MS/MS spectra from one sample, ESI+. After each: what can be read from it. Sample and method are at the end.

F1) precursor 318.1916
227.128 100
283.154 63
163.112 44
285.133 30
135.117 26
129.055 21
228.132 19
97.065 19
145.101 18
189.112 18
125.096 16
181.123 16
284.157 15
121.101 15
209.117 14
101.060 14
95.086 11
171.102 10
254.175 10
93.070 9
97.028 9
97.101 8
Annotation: Ion C15H28NO6+, likely [M+NH4]+ of C15H24O6; structure open. Confidence 0.91. RT 3.1 min.
Peak assignments: m/z 93.070 C7H9+; m/z 95.086 C7H11+; m/z 97.028 C5H5O2+; m/z 97.065 C6H9O+; m/z 97.101 C7H13+; m/z 101.060 C5H9O2+; m/z 121.101 C9H13+; m/z 125.096 C8H13O+; m/z 129.055 C6H9O3+; m/z 135.117 C10H15+; m/z 145.101 C11H13+; m/z 163.112 C11H15O+; m/z 171.102 C9H15O3+; m/z 181.123 C11H17O2+; m/z 189.112 C9H17O4+; m/z 209.117 C12H17O3+; m/z 227.128 C12H19O4+ (C3H9NO2 lost); m/z 254.175 C14H24NO3+ (CH2O2 + H2O lost); m/z 283.154 C15H23O5+ (H2O + NH3 lost)

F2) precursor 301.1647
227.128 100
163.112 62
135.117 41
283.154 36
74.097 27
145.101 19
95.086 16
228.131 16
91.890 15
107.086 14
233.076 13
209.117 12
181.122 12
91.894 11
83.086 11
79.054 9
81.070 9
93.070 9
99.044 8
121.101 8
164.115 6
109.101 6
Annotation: Ion C15H25O6+, likely [M+H]+ of C15H24O6; structure open. Confidence 0.72. RT 3.2 min.
Peak assignments: m/z 79.054 C6H7+; m/z 81.070 C6H9+; m/z 83.086 C6H11+; m/z 93.070 C7H9+; m/z 95.086 C7H11+; m/z 99.044 C5H7O2+; m/z 107.086 C8H11+; m/z 109.101 C8H13+; m/z 121.101 C9H13+; m/z 135.117 C10H15+; m/z 145.101 C11H13+; m/z 163.112 C11H15O+; m/z 181.122 C11H17O2+; m/z 209.117 C12H17O3+ (C3H8O3 lost); m/z 227.128 C12H19O4+ (C3H6O2 lost); m/z 283.154 C15H23O5+ (H2O lost)

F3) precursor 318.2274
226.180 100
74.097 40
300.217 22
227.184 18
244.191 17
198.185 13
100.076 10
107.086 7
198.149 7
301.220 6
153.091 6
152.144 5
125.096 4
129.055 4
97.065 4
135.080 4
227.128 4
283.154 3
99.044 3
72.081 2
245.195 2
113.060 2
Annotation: Ion C16H32NO5+, likely [M+H]+ of C16H31NO5; structure open. Confidence 0.99. RT 3.2 min.
Structure candidates for C16H31NO5 [M+H]+, most likely first: CCN(CC)C(=O)CCCCCCCC(=O)OCC(O)CO (in silico) 0.11; something else 0.89
Peak assignments: m/z 74.097 C4H12N+; m/z 100.076 C5H10NO+; m/z 107.086 C8H11+; m/z 125.096 C8H13O+; m/z 129.055 C6H9O3+; m/z 152.144 C10H18N+; m/z 153.091 C9H13O2+; m/z 198.149 C11H20NO2+; m/z 198.185 C12H24NO+; m/z 226.180 C13H24NO2+ (C3H8O3 lost); m/z 244.191 C13H26NO3+ (C3H6O2 lost); m/z 300.217 C16H30NO4+ (H2O lost)

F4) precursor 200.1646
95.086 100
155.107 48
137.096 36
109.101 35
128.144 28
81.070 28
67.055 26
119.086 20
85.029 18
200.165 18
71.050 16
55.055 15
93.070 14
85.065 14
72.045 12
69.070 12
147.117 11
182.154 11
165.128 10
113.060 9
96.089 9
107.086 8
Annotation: Ion formula C11H22NO2+; adduct and structure open. Confidence 0.99. RT 3.2 min.
Peak assignments: m/z 55.055 C4H7+; m/z 67.055 C5H7+; m/z 69.070 C5H9+; m/z 71.050 C4H7O+; m/z 81.070 C6H9+; m/z 85.029 C4H5O2+; m/z 85.065 C5H9O+; m/z 93.070 C7H9+; m/z 95.086 C7H11+; m/z 107.086 C8H11+ (C3H11NO2 lost); m/z 109.101 C8H13+ (C3H9NO2 lost); m/z 113.060 C6H9O2+ (C5H13N lost); m/z 119.086 C9H11+ (C2H11NO2 lost); m/z 137.096 C9H13O+ (C2H9NO lost); m/z 147.117 C11H15+ (2 H2O + NH3 lost); m/z 155.107 C9H15O2+ (C2H7N lost); m/z 165.128 C11H17O+ (H2O + NH3 lost); m/z 182.154 C11H20NO+ (H2O lost); m/z 200.165 C11H22NO2+ precursor

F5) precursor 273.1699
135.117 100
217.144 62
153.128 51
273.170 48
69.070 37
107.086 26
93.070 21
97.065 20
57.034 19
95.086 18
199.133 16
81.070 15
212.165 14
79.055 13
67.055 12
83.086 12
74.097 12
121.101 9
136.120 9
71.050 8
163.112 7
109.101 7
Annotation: Ion C14H25O5+, likely [M+H]+ of C14H24O5; structure open. Confidence 0.86. RT 3.3 min.
Peak assignments: m/z 57.034 C3H5O+; m/z 67.055 C5H7+; m/z 69.070 C5H9+; m/z 71.050 C4H7O+; m/z 79.055 C6H7+; m/z 81.070 C6H9+; m/z 83.086 C6H11+; m/z 93.070 C7H9+; m/z 95.086 C7H11+; m/z 97.065 C6H9O+; m/z 107.086 C8H11+; m/z 109.101 C8H13+; m/z 121.101 C9H13+; m/z 135.117 C10H15+; m/z 153.128 C10H17O+; m/z 163.112 C11H15O+; m/z 199.133 C11H19O3+ (C3H6O2 lost); m/z 217.144 C11H21O4+ (C3H4O lost); m/z 273.170 C14H25O5+ precursor

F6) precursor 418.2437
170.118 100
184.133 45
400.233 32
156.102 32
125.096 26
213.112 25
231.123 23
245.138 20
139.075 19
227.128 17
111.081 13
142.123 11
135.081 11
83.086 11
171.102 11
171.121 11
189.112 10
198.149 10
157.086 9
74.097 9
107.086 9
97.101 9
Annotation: Ion formula C20H36NO8+; adduct and structure open. Confidence 1.00. RT 3.3 min.
Peak assignments: m/z 74.097 C4H12N+; m/z 83.086 C6H11+; m/z 97.101 C7H13+; m/z 107.086 C8H11+; m/z 111.081 C7H11O+; m/z 125.096 C8H13O+; m/z 135.081 C9H11O+; m/z 139.075 C8H11O2+; m/z 142.123 C8H16NO+; m/z 156.102 C8H14NO2+; m/z 157.086 C8H13O3+; m/z 170.118 C9H16NO2+; m/z 171.102 C9H15O3+; m/z 184.133 C10H18NO2+; m/z 189.112 C9H17O4+; m/z 198.149 C11H20NO2+; m/z 213.112 C11H17O4+; m/z 227.128 C12H19O4+; m/z 231.123 C11H19O5+; m/z 245.138 C12H21O5+; m/z 400.233 C20H34NO7+ (H2O lost)

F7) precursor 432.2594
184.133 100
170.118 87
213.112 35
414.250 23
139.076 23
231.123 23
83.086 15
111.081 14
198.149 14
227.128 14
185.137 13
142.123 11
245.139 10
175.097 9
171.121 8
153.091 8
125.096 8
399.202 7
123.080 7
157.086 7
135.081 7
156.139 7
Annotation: Ion formula C21H38NO8+; adduct and structure open. Confidence 0.99. RT 3.4 min.
Peak assignments: m/z 83.086 C6H11+; m/z 111.081 C7H11O+; m/z 123.080 C8H11O+; m/z 125.096 C8H13O+; m/z 135.081 C9H11O+; m/z 139.076 C8H11O2+; m/z 142.123 C8H16NO+; m/z 153.091 C9H13O2+; m/z 156.139 C9H18NO+; m/z 157.086 C8H13O3+; m/z 170.118 C9H16NO2+; m/z 175.097 C8H15O4+; m/z 184.133 C10H18NO2+; m/z 198.149 C11H20NO2+; m/z 213.112 C11H17O4+; m/z 227.128 C12H19O4+; m/z 231.123 C11H19O5+; m/z 245.139 C12H21O5+; m/z 414.250 C21H36NO7+ (H2O lost)

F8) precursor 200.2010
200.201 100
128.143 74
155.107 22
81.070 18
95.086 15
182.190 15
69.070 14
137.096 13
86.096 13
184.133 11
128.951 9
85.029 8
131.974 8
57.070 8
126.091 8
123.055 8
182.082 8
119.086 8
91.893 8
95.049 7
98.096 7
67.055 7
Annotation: Ion formula C12H26NO+; adduct and structure open. Confidence 0.99. RT 3.5 min.
Peak assignments: m/z 57.070 C4H9+; m/z 67.055 C5H7+; m/z 69.070 C5H9+; m/z 81.070 C6H9+; m/z 86.096 C5H12N+; m/z 95.086 C7H11+; m/z 98.096 C6H12N+; m/z 128.143 C8H18N+ (C4H8O lost); m/z 182.190 C12H24N+ (H2O lost); m/z 200.201 C12H26NO+ precursor

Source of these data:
Organism: Homo sapiens
Instrument: Q Exactive
Material: human milk
